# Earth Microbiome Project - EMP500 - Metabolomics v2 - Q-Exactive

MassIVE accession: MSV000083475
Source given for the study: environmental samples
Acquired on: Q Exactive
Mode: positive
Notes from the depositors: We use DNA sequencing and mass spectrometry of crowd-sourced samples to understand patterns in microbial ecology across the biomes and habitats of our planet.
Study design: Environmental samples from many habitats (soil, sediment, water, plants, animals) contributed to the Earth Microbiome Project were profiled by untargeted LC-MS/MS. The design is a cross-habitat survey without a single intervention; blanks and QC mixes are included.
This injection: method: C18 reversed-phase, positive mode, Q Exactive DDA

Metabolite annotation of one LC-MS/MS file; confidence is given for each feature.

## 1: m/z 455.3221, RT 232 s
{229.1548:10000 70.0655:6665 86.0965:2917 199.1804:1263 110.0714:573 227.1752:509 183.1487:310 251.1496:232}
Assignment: Composition C23H43N4O5+; not identified further. Likely class: Polypeptides.
Peak formulas, by exact mass: m/z 229.1548 C11H21N2O3+ | m/z 227.1752 C12H23N2O2+ | m/z 199.1804 C11H23N2O+ | m/z 110.0714 C5H8N3+ | m/z 86.0965 C5H12N+ | m/z 70.0655 C4H8N+

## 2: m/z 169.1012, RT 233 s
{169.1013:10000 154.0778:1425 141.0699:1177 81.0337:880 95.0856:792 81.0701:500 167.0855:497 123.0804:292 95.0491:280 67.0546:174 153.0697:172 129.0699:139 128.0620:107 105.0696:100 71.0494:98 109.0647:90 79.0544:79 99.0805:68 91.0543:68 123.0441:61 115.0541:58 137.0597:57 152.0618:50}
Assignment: Composition C13H13+; not identified further.
Peak formulas, by exact mass: m/z 169.1013 precursor | m/z 154.0778 C12H10+• | m/z 153.0697 C12H9+ loss of CH4 | m/z 141.0699 C11H9+ loss of C2H4 | m/z 129.0699 C10H9+ loss of C3H4 | m/z 115.0541 C9H7+ loss of C4H6 | m/z 105.0696 C8H9+ loss of C5H4 | m/z 91.0543 C7H7+ loss of C6H6 | m/z 81.0701 C6H9+ loss of C7H4 | m/z 79.0544 C6H7+ loss of C7H6 | m/z 67.0546 C5H7+

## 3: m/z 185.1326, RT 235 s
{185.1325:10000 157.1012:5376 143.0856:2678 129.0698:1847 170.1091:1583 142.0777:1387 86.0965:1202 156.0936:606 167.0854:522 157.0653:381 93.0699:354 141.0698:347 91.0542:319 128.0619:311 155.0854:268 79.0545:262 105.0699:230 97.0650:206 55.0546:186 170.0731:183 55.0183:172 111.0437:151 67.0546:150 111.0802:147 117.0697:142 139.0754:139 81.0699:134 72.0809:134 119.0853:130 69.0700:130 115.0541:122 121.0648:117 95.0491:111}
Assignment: Formula only (level 4): ion C14H17+; adduct uncertain.
Peak formulas, by exact mass: m/z 185.1325 precursor | m/z 170.1091 C13H14+• | m/z 157.1012 C12H13+ loss of C2H4 | m/z 156.0936 C12H12+• | m/z 155.0854 C12H11+ loss of C2H6 | m/z 143.0856 C11H11+ loss of C3H6 | m/z 142.0777 C11H10+• | m/z 141.0698 C11H9+ loss of C3H8 | m/z 129.0698 C10H9+ loss of C4H8 | m/z 105.0699 C8H9+ loss of C6H8 | m/z 93.0699 C7H9+ loss of C7H8 | m/z 91.0542 C7H7+ loss of C7H10 | m/z 79.0545 C6H7+

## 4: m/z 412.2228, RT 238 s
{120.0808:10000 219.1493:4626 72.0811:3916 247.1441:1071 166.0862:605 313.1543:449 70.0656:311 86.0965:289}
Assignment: Likely formula C23H29N3O4 ([M+H]+, ion C23H30N3O4+).
Ranked candidates for C23H29N3O4 [M+H]+: Val-Phe-Phe, CC(C)C(N)C(=O)NC(Cc1ccccc1)C(=O)NC(Cc1ccccc1)C(=O)O (30%) | Phe-Val-Phe, CC(C)C(NC(=O)C(N)Cc1ccccc1)C(=O)NC(Cc1ccccc1)C(=O)O (4%) | none of these (66%)
Peak formulas, by exact mass: m/z 313.1543 C18H21N2O3+ loss of C5H9NO | m/z 247.1441 C14H19N2O2+ | m/z 219.1493 C13H19N2O+ | m/z 166.0862 C9H12NO2+ | m/z 120.0808 C8H10N+ | m/z 72.0811 C4H10N+

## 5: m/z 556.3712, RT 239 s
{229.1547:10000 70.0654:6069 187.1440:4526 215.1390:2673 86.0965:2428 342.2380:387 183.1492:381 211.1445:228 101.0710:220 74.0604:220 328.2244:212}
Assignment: Likely formula C27H49N5O7 ([M+H]+, ion C27H50N5O7+). Likely class: Polypeptides.
Peak formulas, by exact mass: m/z 229.1547 C11H21N2O3+ | m/z 215.1390 C10H19N2O3+ | m/z 187.1440 C9H19N2O2+ | m/z 86.0965 C5H12N+ | m/z 70.0654 C4H8N+

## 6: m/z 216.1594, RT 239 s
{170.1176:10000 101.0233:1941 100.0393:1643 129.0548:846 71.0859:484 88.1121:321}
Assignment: Likely formula C11H21NO3 ([M+H]+, ion C11H22NO3+). Likely class: Fatty Acyls.
Ranked candidates for C11H21NO3 [M+H]+: ethyl 4-oxo-4-(pentylamino)butanoate, CCCCCNC(=O)CCC(=O)OCC (48%) | ethyl 4-(3-methylbutylamino)-4-oxobutanoate, CCOC(=O)CCC(=O)NCCC(C)C (13%) | ethyl 4-(2-methylbutylamino)-4-oxobutanoate, CCOC(=O)CCC(=O)NCC(C)CC (9%) | none of these (30%)
Peak formulas, by exact mass: m/z 170.1176 C9H16NO2+ loss of C2H6O | m/z 129.0548 C6H9O3+ loss of C5H13N | m/z 101.0233 C4H5O3+ | m/z 100.0393 C4H6NO2+ | m/z 71.0859 C5H11+

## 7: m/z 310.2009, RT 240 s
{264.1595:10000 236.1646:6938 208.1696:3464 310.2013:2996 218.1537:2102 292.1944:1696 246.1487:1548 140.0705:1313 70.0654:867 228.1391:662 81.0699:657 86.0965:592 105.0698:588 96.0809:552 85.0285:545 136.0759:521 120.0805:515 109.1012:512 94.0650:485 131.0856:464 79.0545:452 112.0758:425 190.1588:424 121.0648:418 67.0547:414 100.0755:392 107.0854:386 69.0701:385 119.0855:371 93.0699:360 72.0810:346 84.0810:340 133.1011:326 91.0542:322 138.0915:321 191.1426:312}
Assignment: Composition C17H28NO4+; not identified further.
Peak formulas, by exact mass: m/z 310.2013 precursor | m/z 264.1595 C15H22NO3+ loss of C2H6O | m/z 246.1487 C15H20NO2+ loss of C2H8O2 | m/z 236.1646 C14H22NO2+ loss of C3H6O2 | m/z 228.1391 C15H18NO+ loss of C2H10O3 | m/z 218.1537 C14H20NO+ loss of C3H8O3 | m/z 208.1696 C13H22NO+ | m/z 190.1588 C13H20N+ | m/z 140.0705 C7H10NO2+ | m/z 136.0759 C8H10NO+ | m/z 121.0648 C8H9O+ | m/z 120.0805 C8H10N+ | m/z 112.0758 C6H10NO+ | m/z 109.1012 C8H13+ | m/z 105.0698 C8H9+ | m/z 96.0809 C6H10N+ | m/z 94.0650 C6H8N+ | m/z 86.0965 C5H12N+ | m/z 85.0285 C4H5O2+ | m/z 81.0699 C6H9+ | m/z 79.0545 C6H7+ | m/z 70.0654 C4H8N+ | m/z 67.0547 C5H7+

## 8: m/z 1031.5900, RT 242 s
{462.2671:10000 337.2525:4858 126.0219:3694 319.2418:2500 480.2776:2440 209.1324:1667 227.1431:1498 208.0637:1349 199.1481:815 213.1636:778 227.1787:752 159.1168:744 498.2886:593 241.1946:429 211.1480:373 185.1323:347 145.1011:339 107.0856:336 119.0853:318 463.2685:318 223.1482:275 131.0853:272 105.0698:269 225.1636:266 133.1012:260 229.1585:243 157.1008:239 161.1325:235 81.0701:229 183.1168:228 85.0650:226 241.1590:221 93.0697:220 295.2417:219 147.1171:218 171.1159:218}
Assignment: Composition C52H91N2O14S2+; not identified further. Likely class: Steroids and steroid derivatives.
Ranked candidates for C26H45NO7S [2M+H]+: Taurocholic acid, CC(CCC(=O)NCCS(=O)(=O)O)C1CCC2C3C(O)CC4CC(O)CCC4(C)C3CC(O)C12C (30%) | none of these (70%)
Peak formulas, by exact mass: m/z 498.2886 C26H44NO6S+ | m/z 480.2776 C26H42NO5S+ | m/z 462.2671 C26H40NO4S+ | m/z 241.1946 C18H25+ | m/z 227.1787 C17H23+ | m/z 227.1431 C16H19O+ | m/z 213.1636 C16H21+ | m/z 208.0637 C7H14NO4S+ | m/z 199.1481 C15H19+ | m/z 159.1168 C12H15+ | m/z 126.0219 C2H8NO3S+

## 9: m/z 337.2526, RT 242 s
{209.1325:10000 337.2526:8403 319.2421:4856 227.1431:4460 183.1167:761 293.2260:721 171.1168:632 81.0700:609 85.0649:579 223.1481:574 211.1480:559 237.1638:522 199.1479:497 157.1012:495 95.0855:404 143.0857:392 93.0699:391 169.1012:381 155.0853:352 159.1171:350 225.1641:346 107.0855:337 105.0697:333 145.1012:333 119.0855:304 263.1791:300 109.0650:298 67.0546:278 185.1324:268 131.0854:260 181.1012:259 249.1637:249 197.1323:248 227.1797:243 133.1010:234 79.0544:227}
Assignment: Tentative composition C24H33O+.
Peak formulas, by exact mass: m/z 337.2526 precursor | m/z 319.2421 C24H31+ loss of H2O | m/z 293.2260 C22H29+ loss of C2H4O | m/z 237.1638 C18H21+ | m/z 227.1431 C16H19O+ | m/z 223.1481 C17H19+ | m/z 211.1480 C16H19+ | m/z 209.1325 C16H17+ | m/z 199.1479 C15H19+ | m/z 183.1167 C14H15+ | m/z 171.1168 C13H15+ | m/z 157.1012 C12H13+ | m/z 95.0855 C7H11+ | m/z 85.0649 C5H9O+ | m/z 81.0700 C6H9+

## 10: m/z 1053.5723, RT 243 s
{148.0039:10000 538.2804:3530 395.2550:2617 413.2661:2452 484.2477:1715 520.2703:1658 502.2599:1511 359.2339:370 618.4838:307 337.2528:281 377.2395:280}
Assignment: Composition C52H90N2NaO14S2+; not identified further. Likely class: Steroids and steroid derivatives.
Ranked candidates for C26H45NO7S [2M+Na]+: Taurocholic acid, CC(CCC(=O)NCCS(=O)(=O)O)C1CCC2C3C(O)CC4CC(O)CCC4(C)C3CC(O)C12C (30%) | taurohyocholic acid, CC(CCC(=O)NCCS(=O)(=O)O)C1CCC2C3C(O)C(O)C4CC(O)CCC4(C)C3CCC12C (6%) | CC(CCC(=O)NCCS(=O)(=O)O)C1CCC2C3(O)CCC4CC(O)CCC4(C)C3CC(O)C12C (3%) | none of these (61%)

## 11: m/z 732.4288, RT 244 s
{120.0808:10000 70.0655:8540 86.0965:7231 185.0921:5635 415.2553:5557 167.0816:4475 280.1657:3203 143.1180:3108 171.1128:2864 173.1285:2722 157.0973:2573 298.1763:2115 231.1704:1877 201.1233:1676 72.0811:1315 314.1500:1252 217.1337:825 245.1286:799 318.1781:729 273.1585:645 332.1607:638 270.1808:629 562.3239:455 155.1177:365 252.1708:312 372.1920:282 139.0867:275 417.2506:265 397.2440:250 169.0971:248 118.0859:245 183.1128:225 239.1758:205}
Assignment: Likely formula C36H57N7O9 ([M+H]+, ion C36H58N7O9+).
Peak formulas, by exact mass: m/z 562.3239 C28H44N5O7+ | m/z 415.2553 C19H35N4O6+ | m/z 318.1781 C12H24N5O5+ | m/z 314.1500 C17H20N3O3+ | m/z 298.1763 C14H24N3O4+ | m/z 280.1657 C14H22N3O3+ | m/z 270.1808 C13H24N3O3+ | m/z 245.1286 C14H17N2O2+ | m/z 231.1704 C11H23N2O3+ | m/z 217.1337 C13H17N2O+ | m/z 201.1233 C9H17N2O3+ | m/z 185.0921 C8H13N2O3+ | m/z 173.1285 C8H17N2O2+ | m/z 171.1128 C8H15N2O2+ | m/z 167.0816 C8H11N2O2+ | m/z 157.0973 C7H13N2O2+ | m/z 143.1180 C7H15N2O+ | m/z 120.0808 C8H10N+ | m/z 86.0965 C5H12N+ | m/z 72.0811 C4H10N+ | m/z 70.0655 C4H8N+

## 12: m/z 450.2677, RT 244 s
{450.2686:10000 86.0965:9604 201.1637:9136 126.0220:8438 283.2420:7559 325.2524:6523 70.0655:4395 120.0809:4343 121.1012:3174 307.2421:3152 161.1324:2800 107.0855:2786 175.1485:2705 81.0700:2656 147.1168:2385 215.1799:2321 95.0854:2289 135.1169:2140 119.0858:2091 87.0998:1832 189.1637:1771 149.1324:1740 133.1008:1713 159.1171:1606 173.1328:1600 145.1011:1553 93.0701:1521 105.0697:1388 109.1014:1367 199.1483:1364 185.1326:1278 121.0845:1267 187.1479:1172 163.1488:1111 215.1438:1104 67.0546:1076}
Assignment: Composition C25H40NO4S+; not identified further. Likely class: Steroids and steroid derivatives.
Peak formulas, by exact mass: m/z 450.2686 precursor | m/z 325.2524 C23H33O+ | m/z 307.2421 C23H31+ | m/z 283.2420 C21H31+ | m/z 215.1799 C16H23+ | m/z 215.1438 C15H19O+ | m/z 201.1637 C15H21+ | m/z 199.1483 C15H19+ | m/z 189.1637 C14H21+ | m/z 187.1479 C14H19+ | m/z 185.1326 C14H17+ | m/z 175.1485 C13H19+ | m/z 173.1328 C13H17+ | m/z 163.1488 C12H19+ | m/z 161.1324 C12H17+ | m/z 159.1171 C12H15+ | m/z 149.1324 C11H17+ | m/z 147.1168 C11H15+ | m/z 145.1011 C11H13+ | m/z 135.1169 C10H15+ | m/z 126.0220 C2H8NO3S+ | m/z 121.1012 C9H13+ | m/z 120.0809 C8H10N+ | m/z 119.0858 C9H11+ | m/z 109.1014 C8H13+ | m/z 107.0855 C8H11+ | m/z 105.0697 C8H9+ | m/z 95.0854 C7H11+ | m/z 93.0701 C7H9+ | m/z 86.0965 C5H12N+ | m/z 81.0700 C6H9+ | m/z 70.0655 C4H8N+ | m/z 67.0546 C5H7+

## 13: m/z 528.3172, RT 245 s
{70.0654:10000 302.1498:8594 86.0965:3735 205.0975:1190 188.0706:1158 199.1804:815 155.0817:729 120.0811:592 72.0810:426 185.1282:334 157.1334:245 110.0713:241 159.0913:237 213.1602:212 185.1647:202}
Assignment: Likely formula C28H41N5O5 ([M+H]+, ion C28H42N5O5+).
Ranked candidates for C28H41N5O5 [M+H]+: CCC(C)C(NC(=O)C(N)CC(C)C)C(=O)N1CCCC1C(=O)NC(Cc1c[nH]c2ccccc12)C(=O)O (in silico) (7%) | CCC(C)C(N)C(=O)NC(C(=O)N1CCCC1C(=O)NC(Cc1c[nH]c2ccccc12)C(=O)O)C(C)CC (in silico) (4%) | none of these (89%)
Peak formulas, by exact mass: m/z 302.1498 C16H20N3O3+ | m/z 205.0975 C11H13N2O2+ | m/z 199.1804 C11H23N2O+ | m/z 188.0706 C11H10NO2+ | m/z 155.0817 C7H11N2O2+ | m/z 120.0811 C8H10N+ | m/z 86.0965 C5H12N+ | m/z 72.0810 C4H10N+ | m/z 70.0654 C4H8N+

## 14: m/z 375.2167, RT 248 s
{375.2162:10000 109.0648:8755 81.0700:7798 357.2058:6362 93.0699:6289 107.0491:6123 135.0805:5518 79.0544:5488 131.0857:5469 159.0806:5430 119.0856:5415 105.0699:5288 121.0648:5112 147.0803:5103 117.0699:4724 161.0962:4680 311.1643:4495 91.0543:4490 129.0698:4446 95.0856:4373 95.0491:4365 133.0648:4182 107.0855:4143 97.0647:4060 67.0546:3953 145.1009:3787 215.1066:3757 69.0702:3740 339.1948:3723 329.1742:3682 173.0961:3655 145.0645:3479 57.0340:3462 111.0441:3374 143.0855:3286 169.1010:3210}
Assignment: Likely formula C22H30O5 ([M+H]+, ion C22H31O5+).
Peak formulas, by exact mass: m/z 375.2162 precursor | m/z 357.2058 C22H29O4+ loss of H2O | m/z 339.1948 C22H27O3+ loss of 2 H2O | m/z 329.1742 C20H25O4+ loss of C2H6O | m/z 311.1643 C20H23O3+ loss of C2H8O2 | m/z 215.1066 C14H15O2+ | m/z 173.0961 C12H13O+ | m/z 169.1010 C13H13+ | m/z 161.0962 C11H13O+ | m/z 159.0806 C11H11O+ | m/z 147.0803 C10H11O+ | m/z 145.1009 C11H13+ | m/z 145.0645 C10H9O+ | m/z 143.0855 C11H11+ | m/z 135.0805 C9H11O+ | m/z 133.0648 C9H9O+ | m/z 129.0698 C10H9+ | m/z 121.0648 C8H9O+ | m/z 119.0856 C9H11+ | m/z 117.0699 C9H9+ | m/z 111.0441 C6H7O2+ | m/z 109.0648 C7H9O+ | m/z 107.0855 C8H11+ | m/z 107.0491 C7H7O+ | m/z 105.0699 C8H9+ | m/z 97.0647 C6H9O+ | m/z 95.0856 C7H11+ | m/z 95.0491 C6H7O+ | m/z 93.0699 C7H9+ | m/z 91.0543 C7H7+ | m/z 81.0700 C6H9+ | m/z 79.0544 C6H7+ | m/z 69.0702 C5H9+ | m/z 67.0546 C5H7+ | m/z 57.0340 C3H5O+

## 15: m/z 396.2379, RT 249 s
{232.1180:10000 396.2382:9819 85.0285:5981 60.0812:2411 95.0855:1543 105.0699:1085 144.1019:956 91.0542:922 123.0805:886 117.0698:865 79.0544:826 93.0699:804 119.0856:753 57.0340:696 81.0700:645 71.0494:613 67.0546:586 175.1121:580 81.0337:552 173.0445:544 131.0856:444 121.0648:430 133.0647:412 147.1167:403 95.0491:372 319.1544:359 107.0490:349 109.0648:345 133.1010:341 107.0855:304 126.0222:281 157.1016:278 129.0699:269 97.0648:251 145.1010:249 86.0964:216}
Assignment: Lipid: CAR 14:4;O2 (C21H33NO6, [M+H]+).
Peak formulas, by exact mass: m/z 396.2382 precursor | m/z 232.1180 C10H18NO5+ | m/z 175.1121 C12H15O+ | m/z 173.0445 C7H9O5+ | m/z 147.1167 C11H15+ | m/z 144.1019 C7H14NO2+ | m/z 133.0647 C9H9O+ | m/z 123.0805 C8H11O+ | m/z 121.0648 C8H9O+ | m/z 119.0856 C9H11+ | m/z 117.0698 C9H9+ | m/z 105.0699 C8H9+ | m/z 95.0855 C7H11+ | m/z 93.0699 C7H9+ | m/z 91.0542 C7H7+ | m/z 85.0285 C4H5O2+ | m/z 81.0700 C6H9+ | m/z 81.0337 C5H5O+ | m/z 79.0544 C6H7+ | m/z 71.0494 C4H7O+ | m/z 67.0546 C5H7+ | m/z 60.0812 C3H10N+ | m/z 57.0340 C3H5O+

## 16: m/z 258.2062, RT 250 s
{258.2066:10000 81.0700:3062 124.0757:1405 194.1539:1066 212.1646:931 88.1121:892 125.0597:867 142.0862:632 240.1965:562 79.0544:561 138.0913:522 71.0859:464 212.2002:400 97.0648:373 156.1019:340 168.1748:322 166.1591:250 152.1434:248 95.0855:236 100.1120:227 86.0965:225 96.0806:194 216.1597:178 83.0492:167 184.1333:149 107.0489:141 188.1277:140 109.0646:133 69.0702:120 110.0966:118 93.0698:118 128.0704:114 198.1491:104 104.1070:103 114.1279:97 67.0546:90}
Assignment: Likely formula C14H27NO3 ([M+H]+, ion C14H28NO3+).
Peak formulas, by exact mass: m/z 258.2066 precursor | m/z 240.1965 C14H26NO2+ loss of H2O | m/z 216.1597 C11H22NO3+ loss of C3H6 | m/z 212.2002 C13H26NO+ loss of CH2O2 | m/z 212.1646 C12H22NO2+ loss of C2H6O | m/z 194.1539 C12H20NO+ loss of C2H8O2 | m/z 188.1277 C9H18NO3+ loss of C5H10 | m/z 184.1333 C10H18NO2+ loss of C4H10O | m/z 168.1748 C11H22N+ loss of C3H6O3 | m/z 166.1591 C11H20N+ loss of C3H8O3 | m/z 156.1019 C8H14NO2+ | m/z 152.1434 C10H18N+ | m/z 142.0862 C7H12NO2+ | m/z 138.0913 C8H12NO+ | m/z 125.0597 C7H9O2+ | m/z 124.0757 C7H10NO+ | m/z 109.0646 C7H9O+ | m/z 107.0489 C7H7O+ | m/z 100.1120 C6H14N+ | m/z 97.0648 C6H9O+ | m/z 96.0806 C6H10N+ | m/z 95.0855 C7H11+ | m/z 88.1121 C5H14N+ | m/z 86.0965 C5H12N+ | m/z 83.0492 C5H7O+ | m/z 81.0700 C6H9+ | m/z 79.0544 C6H7+ | m/z 71.0859 C5H11+

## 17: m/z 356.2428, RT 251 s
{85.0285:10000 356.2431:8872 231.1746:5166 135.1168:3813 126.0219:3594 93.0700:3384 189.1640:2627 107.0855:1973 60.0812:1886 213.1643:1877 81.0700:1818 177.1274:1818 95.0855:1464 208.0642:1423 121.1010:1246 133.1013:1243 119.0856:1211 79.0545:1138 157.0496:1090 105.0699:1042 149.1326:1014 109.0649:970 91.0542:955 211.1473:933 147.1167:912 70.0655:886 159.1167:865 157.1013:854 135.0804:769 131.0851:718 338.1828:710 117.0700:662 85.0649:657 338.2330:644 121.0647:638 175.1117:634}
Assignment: acylcarnitine; CAR 12:2;O; C19H33NO5; [M+H]+.
Peak formulas, by exact mass: m/z 356.2431 precursor | m/z 338.2330 C19H32NO4+ loss of H2O | m/z 231.1746 C16H23O+ | m/z 213.1643 C16H21+ | m/z 211.1473 C16H19+ | m/z 189.1640 C14H21+ | m/z 177.1274 C12H17O+ | m/z 175.1117 C12H15O+ | m/z 159.1167 C12H15+ | m/z 157.1013 C12H13+ | m/z 157.0496 C7H9O4+ | m/z 149.1326 C11H17+ | m/z 147.1167 C11H15+ | m/z 135.1168 C10H15+ | m/z 135.0804 C9H11O+ | m/z 121.1010 C9H13+ | m/z 121.0647 C8H9O+ | m/z 119.0856 C9H11+ | m/z 117.0700 C9H9+ | m/z 109.0649 C7H9O+ | m/z 107.0855 C8H11+ | m/z 105.0699 C8H9+ | m/z 95.0855 C7H11+ | m/z 93.0700 C7H9+ | m/z 91.0542 C7H7+ | m/z 85.0649 C5H9O+ | m/z 85.0285 C4H5O2+ | m/z 81.0700 C6H9+ | m/z 79.0545 C6H7+ | m/z 70.0655 C4H8N+ | m/z 60.0812 C3H10N+

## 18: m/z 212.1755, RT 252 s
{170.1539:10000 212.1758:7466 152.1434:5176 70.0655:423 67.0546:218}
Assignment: Likely formula C11H21N3O ([M+H]+, ion C11H22N3O+).
Peak formulas, by exact mass: m/z 212.1758 precursor | m/z 170.1539 C10H20NO+ loss of CH2N2 | m/z 152.1434 C10H18N+ loss of CH4N2O | m/z 70.0655 C4H8N+
